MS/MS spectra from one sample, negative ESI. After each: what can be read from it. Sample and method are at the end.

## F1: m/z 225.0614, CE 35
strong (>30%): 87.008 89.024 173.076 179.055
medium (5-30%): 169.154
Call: Ion formula C7H13O8-; adduct and structure open. Estimated probability 0.92. RT = 4.5 min.
Assigned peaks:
- 87.008 C3H3O3-
- 89.024 C3H5O3-
- 179.055 C6H11O6- (loss of CH2O2)

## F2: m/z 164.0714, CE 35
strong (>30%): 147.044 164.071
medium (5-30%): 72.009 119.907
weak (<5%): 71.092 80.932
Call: C9H11NO2, seen as [M-H]-; assigned to Phenylalanine, NC(Cc1ccccc1)C(=O)O. Class: Carboxylic acids and derivatives. Estimated probability 0.99. RT = 4.5 min.
Assigned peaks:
- 72.009 C2H2NO2- (loss of C7H8)
- 147.044 C9H7O2- (loss of NH3)
- 164.071 C9H10NO2- precursor
Candidates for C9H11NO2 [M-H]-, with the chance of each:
- Phenylalanine, NC(Cc1ccccc1)C(=O)O 0.99
- something else 0.01

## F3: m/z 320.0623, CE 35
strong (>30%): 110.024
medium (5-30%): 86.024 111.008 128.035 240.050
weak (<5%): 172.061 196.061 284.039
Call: C11H14NO10-; most likely C11H15NO10 as [M-H]-. No structure assigned. Class: Carboxylic acids and derivatives. Estimated probability 1.00. RT = 4.5 min.
Assigned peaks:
- 86.024 C3H4NO2-
- 110.024 C5H4NO2-
- 111.008 C5H3O3-
- 128.035 C5H6NO3-
- 172.061 C7H10NO4-
- 240.050 C10H10NO6- (loss of CH4O4)
Candidates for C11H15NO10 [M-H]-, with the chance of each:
- O=C(O)CCC(NC(=O)CC(O)(CC(=O)O)C(=O)O)C(=O)O 0.47
- O=C(O)CCC(NC(=O)C(O)(CC(=O)O)CC(=O)O)C(=O)O 0.30
- something else 0.23

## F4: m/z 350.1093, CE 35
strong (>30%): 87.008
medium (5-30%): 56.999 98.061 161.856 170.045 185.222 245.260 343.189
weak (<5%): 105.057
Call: C13H20NO10-; most likely C13H21NO10 as [M-H]-. No structure assigned. Class: Organooxygen compounds. Estimated probability 0.93. RT = 4.5 min.
Assigned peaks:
- 56.999 C2HO2-
- 87.008 C3H3O3-
- 98.061 C5H8NO-
- 170.045 C7H8NO4-
Candidates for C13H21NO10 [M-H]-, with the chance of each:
- N-Acetyl-9-O-acetylneuraminic acid, CC(=O)NC1C(O)CC(O)(C(=O)O)OC1C(O)C(O)COC(C)=O 0.47
- 7-O-Acetyl-N-acetylneuraminic acid, CC(=O)NC1C(O)CC(O)(C(=O)O)OC1C(OC(C)=O)C(O)CO 0.10
- CC(=O)NC(C(O)CC(=O)C(=O)O)C(O)C(O)C(O)COC(C)=O 0.05
- CC(=O)NC1C(O)CC(O)(C(=O)O)OC1C(O)C(CO)OC(C)=O 0.04
- CC(=O)NC1C(OC(C)=O)CC(O)(C(=O)O)OC1C(O)C(O)CO 0.03
- something else 0.31

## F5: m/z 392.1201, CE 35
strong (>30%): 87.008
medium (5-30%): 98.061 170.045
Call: C15H22NO11-; most likely C15H23NO11 as [M-H]-. No structure assigned. Class: Organooxygen compounds. Estimated probability 0.92. RT = 4.5 min.
Assigned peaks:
- 87.008 C3H3O3-
- 98.061 C5H8NO-
- 170.045 C7H8NO4-
Candidates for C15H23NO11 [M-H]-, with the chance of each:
- CC(=O)NC1C(O)CC(O)(C(=O)O)OC1C(O)C(COC(C)=O)OC(C)=O 0.18
- CC(=O)NC1C(O)CC(O)(C(=O)O)OC1C(OC(C)=O)C(O)COC(C)=O 0.12
- CC(=O)NC(C(O)CC(=O)C(=O)O)C(O)C(OC(C)=O)C(O)COC(C)=O 0.03
- something else 0.67

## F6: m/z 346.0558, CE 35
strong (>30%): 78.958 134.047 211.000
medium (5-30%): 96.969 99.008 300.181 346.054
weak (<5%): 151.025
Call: Ion formula C10H13N5O7P-; adduct and structure open. Class: Purine nucleotides. Estimated probability 1.00. RT = 4.6 min.
Assigned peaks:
- 78.958 O3P-
- 96.969 H2O4P-
- 99.008 C4H3O3-
- 134.047 C5H4N5-
- 211.000 C5H8O7P-
- 346.054 C10H13N5O7P- precursor

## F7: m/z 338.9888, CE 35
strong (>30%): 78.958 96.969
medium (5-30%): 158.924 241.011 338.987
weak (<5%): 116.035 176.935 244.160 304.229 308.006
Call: C6H13O12P2-; most likely C6H14O12P2 as [M-H]-. No structure assigned. Class: Organooxygen compounds. Estimated probability 0.98. RT = 4.6 min.
Assigned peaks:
- 78.958 O3P-
- 96.969 H2O4P-
- 241.011 C6H10O8P- (loss of H3PO4)
- 338.987 C6H13O12P2- precursor
Candidates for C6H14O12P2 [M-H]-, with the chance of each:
- Fosfructose, O=P(O)(O)OCC1OC(O)(COP(=O)(O)O)C(O)C1O 0.30
- 1,6-di-O-phosphono-fructose, O=C(COP(=O)(O)O)C(O)C(O)C(O)COP(=O)(O)O 0.14
- Fructose 2,6-bisphosphate, O=P(O)(O)OCC1OC(CO)(OP(=O)(O)O)C(O)C1O 0.13
- something else 0.43

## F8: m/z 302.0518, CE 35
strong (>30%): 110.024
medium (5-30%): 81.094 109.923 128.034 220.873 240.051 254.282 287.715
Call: C11H12NO9-; most likely C11H13NO9 as [M-H]-. No structure assigned. Class: Carboxylic acids and derivatives. Estimated probability 0.95. RT = 4.6 min.
Assigned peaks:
- 110.024 C5H4NO2-
- 128.034 C5H6NO3-
- 240.051 C10H10NO6- (loss of CH2O3)
Candidates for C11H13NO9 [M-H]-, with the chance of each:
- O=C(O)CCC(C(=O)O)N1C(=O)CC(O)(CC(=O)O)C1=O 0.12
- O=C(O)C=C(CC(=O)NC(CCC(=O)O)C(=O)O)C(=O)O (in silico) 0.11
- something else 0.77

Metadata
Sample origin: Homo sapiens
Instrument: Thermo Fusion Tribrid Orbitrap
Preparation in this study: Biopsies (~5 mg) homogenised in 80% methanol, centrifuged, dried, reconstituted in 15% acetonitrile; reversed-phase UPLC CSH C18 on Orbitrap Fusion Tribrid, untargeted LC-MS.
Material: colon biopsy
Clinical group: ulcerative colitis
Treatment: before FMT-AID
Sample: factor: Pre-FMT; sample source: Biopsy
Study: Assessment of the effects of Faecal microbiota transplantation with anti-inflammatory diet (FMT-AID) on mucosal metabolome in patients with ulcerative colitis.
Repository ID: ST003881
